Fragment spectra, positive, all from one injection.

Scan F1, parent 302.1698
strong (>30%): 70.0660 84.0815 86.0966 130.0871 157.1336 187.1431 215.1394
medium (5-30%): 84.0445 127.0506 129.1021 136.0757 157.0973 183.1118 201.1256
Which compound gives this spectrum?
C13H24N3O5+; most likely C13H23N3O5 as [M+H]+. No structure assigned. Estimated probability 0.93. It comes off at 0.8 min.
Peak formulas, by exact mass: 215.1394 = C10H19N2O3+; 201.1256 = C12H15N3+•; 187.1431 = C9H19N2O2+; 183.1118 = C9H15N2O2+; 157.1336 = C8H17N2O+; 157.0973 = C7H13N2O2+; 136.0757 = C8H10NO+; 130.0871 = C6H12NO2+; 129.1021 = C6H13N2O+; 127.0506 = C5H7N2O2+; 86.0966 = C5H12N+; 84.0815 = C5H10N+; 84.0445 = C4H6NO+; 70.0660 = C4H8N+

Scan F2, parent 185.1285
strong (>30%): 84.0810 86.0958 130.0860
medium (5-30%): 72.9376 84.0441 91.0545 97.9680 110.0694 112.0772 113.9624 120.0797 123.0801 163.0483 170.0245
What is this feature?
Composition C9H17N2O2+; not identified further. Estimated probability 0.94. It comes off at 0.8 min.
Peak formulas, by exact mass: 130.0860 = C6H12NO2+; 123.0801 = C8H11O+; 91.0545 = C7H7+; 86.0958 = C5H12N+; 84.0810 = C5H10N+; 84.0441 = C4H6NO+

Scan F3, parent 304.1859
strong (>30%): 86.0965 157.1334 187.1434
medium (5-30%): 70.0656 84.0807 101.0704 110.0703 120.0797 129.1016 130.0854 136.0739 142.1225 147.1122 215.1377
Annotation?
C13H26N3O5+; most likely C13H25N3O5 as [M+H]+. No structure assigned. Class: Polypeptides. Estimated probability 0.92. It comes off at 0.8 min.
Ranked candidates for C13H25N3O5 [M+H]+: Ile-Ala-Thr, CCC(C)C(N)C(=O)NC(C)C(=O)NC(C(=O)O)C(C)O 0.22; Leu-Ala-Thr, CC(C)CC(N)C(=O)NC(C)C(=O)NC(C(=O)O)C(C)O 0.06; other 0.72
Peak formulas, by exact mass: 187.1434 = C9H19N2O2+; 157.1334 = C8H17N2O+; 147.1122 = C6H15N2O2+; 142.1225 = C8H16NO+; 130.0854 = C6H12NO2+; 129.1016 = C6H13N2O+; 120.0797 = C8H10N+; 110.0703 = C5H8N3+; 101.0704 = C4H9N2O+; 86.0965 = C5H12N+; 84.0807 = C5H10N+; 70.0656 = C4H8N+

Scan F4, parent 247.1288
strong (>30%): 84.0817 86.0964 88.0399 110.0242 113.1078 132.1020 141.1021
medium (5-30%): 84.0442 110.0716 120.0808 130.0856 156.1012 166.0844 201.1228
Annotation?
Formula C10H18N2O5, ion [M+H]+. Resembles aspartylleucine (CC(C)CC(NC(=O)C(N)CC(=O)O)C(=O)O) but not peak for peak; possibly an isomer. It comes off at 0.8 min.
Peak formulas, by exact mass: 201.1228 = C9H17N2O3+; 156.1012 = C8H14NO2+; 141.1021 = C7H13N2O+; 132.1020 = C6H14NO2+; 120.0808 = C8H10N+; 113.1078 = C6H13N2+; 110.0242 = C5H4NO2+; 88.0399 = C3H6NO2+; 86.0964 = C5H12N+; 84.0442 = C4H6NO+

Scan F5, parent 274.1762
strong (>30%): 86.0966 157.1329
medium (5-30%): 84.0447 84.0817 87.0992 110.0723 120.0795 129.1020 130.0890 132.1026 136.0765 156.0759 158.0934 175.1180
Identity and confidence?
C12H24N3O4+; most likely C12H23N3O4 as [M+H]+. No structure assigned. Class: Polypeptides. Estimated probability 0.94. It comes off at 0.8 min.
Ranked candidates for C12H23N3O4 [M+H]+: Ile-Ala-Ala, CCC(C)C(N)C(=O)NC(C)C(=O)NC(C)C(=O)O 0.15; Leu-Ala-Ala, CC(C)CC(N)C(=O)NC(C)C(=O)NC(C)C(=O)O 0.11; other 0.74
Peak formulas, by exact mass: 157.1329 = C8H17N2O+; 156.0759 = C6H10N3O2+; 136.0765 = C8H10NO+; 132.1026 = C6H14NO2+; 129.1020 = C6H13N2O+; 86.0966 = C5H12N+; 84.0817 = C5H10N+; 84.0447 = C4H6NO+

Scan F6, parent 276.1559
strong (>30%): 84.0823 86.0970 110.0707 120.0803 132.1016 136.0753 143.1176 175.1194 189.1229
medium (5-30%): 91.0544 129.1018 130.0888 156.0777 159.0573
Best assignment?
C11H22N3O5+; most likely C11H21N3O5 as [M+H]+. No structure assigned. Class: Carboxylic acids and derivatives. Estimated probability 0.93. It comes off at 0.9 min.
Ranked candidates for C11H21N3O5 [M+H]+: Ser-Gly-Ile, CCC(C)C(NC(=O)CNC(=O)C(N)CO)C(=O)O 0.11; Ser-Gly-Leu, CC(C)CC(NC(=O)CNC(=O)C(N)CO)C(=O)O 0.08; other 0.81
Peak formulas, by exact mass: 189.1229 = C8H17N2O3+; 143.1176 = C7H15N2O+; 136.0753 = C8H10NO+; 132.1016 = C6H14NO2+; 129.1018 = C6H13N2O+; 120.0803 = C8H10N+; 110.0707 = C5H8N3+; 91.0544 = C7H7+; 86.0970 = C5H12N+

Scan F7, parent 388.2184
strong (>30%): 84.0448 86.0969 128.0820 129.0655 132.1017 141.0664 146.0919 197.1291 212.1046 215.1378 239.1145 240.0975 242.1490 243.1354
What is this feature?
C16H30N5O6+; most likely C16H29N5O6 as [M+H]+. No structure assigned. Estimated probability 0.96. It comes off at 1.1 min.
Ranked candidates for C16H29N5O6 [M+H]+: Gln-Gln-Leu, CC(C)CC(NC(=O)C(CCC(N)=O)NC(=O)C(N)CCC(N)=O)C(=O)O 0.07; CC(C)CC(NC(=O)C(N)CCC(=O)NC(=O)C(N)CCC(N)=O)C(=O)O (in silico) 0.05; Gln-Gln-Ile, CCC(C)C(NC(=O)C(CCC(N)=O)NC(=O)C(N)CCC(N)=O)C(=O)O 0.04; other 0.84
Peak formulas, by exact mass: 243.1354 = C14H17N3O+•; 242.1490 = C11H20N3O3+; 240.0975 = C10H14N3O4+; 239.1145 = C10H15N4O3+; 197.1291 = C10H17N2O2+; 146.0919 = C5H12N3O2+; 141.0664 = C6H9N2O2+; 132.1017 = C6H14NO2+; 129.0655 = C5H9N2O2+; 128.0820 = C5H10N3O+; 86.0969 = C5H12N+; 84.0448 = C4H6NO+

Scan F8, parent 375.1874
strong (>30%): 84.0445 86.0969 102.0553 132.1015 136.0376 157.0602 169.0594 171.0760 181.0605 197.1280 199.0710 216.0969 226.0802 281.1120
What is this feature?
C15H27N4O7+; most likely C15H26N4O7 as [M+H]+. No structure assigned. Estimated probability 0.97. It comes off at 1.2 min.
Ranked candidates for C15H26N4O7 [M+H]+: Asn-Glu-Leu, CC(C)CC(NC(=O)C(CCC(=O)O)NC(=O)C(N)CC(N)=O)C(=O)O 0.13; Asn-Glu-Ile, CCC(C)C(NC(=O)C(CCC(=O)O)NC(=O)C(N)CC(N)=O)C(=O)O 0.09; other 0.78
Peak formulas, by exact mass: 281.1120 = C13H17N2O5+; 216.0969 = C8H14N3O4+; 199.0710 = C8H11N2O4+; 197.1280 = C10H17N2O2+; 181.0605 = C8H9N2O3+; 171.0760 = C7H11N2O3+; 157.0602 = C6H9N2O3+; 136.0376 = C5H4N4O+•; 132.1015 = C6H14NO2+; 102.0553 = C4H8NO2+; 86.0969 = C5H12N+; 84.0445 = C4H6NO+

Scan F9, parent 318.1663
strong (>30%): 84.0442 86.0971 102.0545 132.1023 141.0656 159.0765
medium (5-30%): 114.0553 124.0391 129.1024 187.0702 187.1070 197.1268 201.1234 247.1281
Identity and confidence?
C13H24N3O6+; most likely C13H23N3O6 as [M+H]+. No structure assigned. Class: Carboxylic acids and derivatives. Estimated probability 0.99. It comes off at 1.2 min.
Ranked candidates for C13H23N3O6 [M+H]+: Gly-Glu-Leu, CC(C)CC(NC(=O)C(CCC(=O)O)NC(=O)CN)C(=O)O 0.12; Gly-Glu-Ile, CCC(C)C(NC(=O)C(CCC(=O)O)NC(=O)CN)C(=O)O 0.08; other 0.80
Peak formulas, by exact mass: 247.1281 = C10H19N2O5+; 201.1234 = C9H17N2O3+; 187.1070 = C8H15N2O3+; 187.0702 = C7H11N2O4+; 159.0765 = C6H11N2O3+; 141.0656 = C6H9N2O2+; 132.1023 = C6H14NO2+; 129.1024 = C6H13N2O+; 124.0391 = C6H6NO2+; 114.0553 = C5H8NO2+; 102.0545 = C4H8NO2+; 86.0971 = C5H12N+; 84.0442 = C4H6NO+

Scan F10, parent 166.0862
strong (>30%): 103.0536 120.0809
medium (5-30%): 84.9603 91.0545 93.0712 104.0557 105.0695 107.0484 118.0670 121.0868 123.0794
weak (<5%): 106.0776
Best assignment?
Level 2: Phenylalanine | C9H11NO2 | [M+H]+ | NC(Cc1ccccc1)C(=O)O. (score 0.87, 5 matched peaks). It comes off at 1.3 min.
Peak formulas, by exact mass: 120.0809 = C8H10N+ phenylalanine immonium; 107.0484 = C7H7O+; 103.0536 = C8H7+; 91.0545 = C7H7+ benzyl/tropylium

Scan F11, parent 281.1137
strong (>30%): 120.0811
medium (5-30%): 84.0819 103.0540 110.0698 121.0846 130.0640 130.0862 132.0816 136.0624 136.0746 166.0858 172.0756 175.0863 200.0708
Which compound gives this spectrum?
C13H16N2O5, [M+H]+: Asp-Phe or an isomer (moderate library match). NC(CC(=O)O)C(O)=NC(Cc1ccccc1)C(=O)O. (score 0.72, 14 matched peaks). It comes off at 1.3 min.
Peak formulas, by exact mass: 200.0708 = C12H10NO2+; 175.0863 = C10H11N2O+; 172.0756 = C11H10NO+; 166.0858 = C9H12NO2+; 130.0640 = C9H8N+; 120.0811 = C8H10N+; 103.0540 = C8H7+

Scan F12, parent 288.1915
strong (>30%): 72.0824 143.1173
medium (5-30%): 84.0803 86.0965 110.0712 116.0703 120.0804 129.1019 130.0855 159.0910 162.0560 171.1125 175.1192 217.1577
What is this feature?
C13H26N3O4+; most likely C13H25N3O4 as [M+H]+. No structure assigned. Estimated probability 0.92. It comes off at 1.4 min.
Ranked candidates for C13H25N3O4 [M+H]+: Ala-Val-Val, CC(N)C(=O)NC(C(=O)NC(C(=O)O)C(C)C)C(C)C 0.35; Val-Ala-Val, CC(NC(=O)C(N)C(C)C)C(=O)NC(C(=O)O)C(C)C 0.04; other 0.61
Peak formulas, by exact mass: 171.1125 = C8H15N2O2+; 159.0910 = C10H11N2+; 143.1173 = C7H15N2O+; 130.0855 = C6H12NO2+; 129.1019 = C6H13N2O+; 120.0804 = C8H10N+; 116.0703 = C5H10NO2+; 110.0712 = C5H8N3+; 86.0965 = C5H12N+; 84.0803 = C5H10N+

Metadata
Organism or sample type: Mus musculus
Mass spectrometer: maXis
Preparation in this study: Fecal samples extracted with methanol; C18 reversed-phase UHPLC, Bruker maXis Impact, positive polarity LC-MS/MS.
Run details: material: feces; method: C18 RP-UHPLC, positive mode, maXis Impact; extract: methanol
Study: SEED Mouse Fecal
Repository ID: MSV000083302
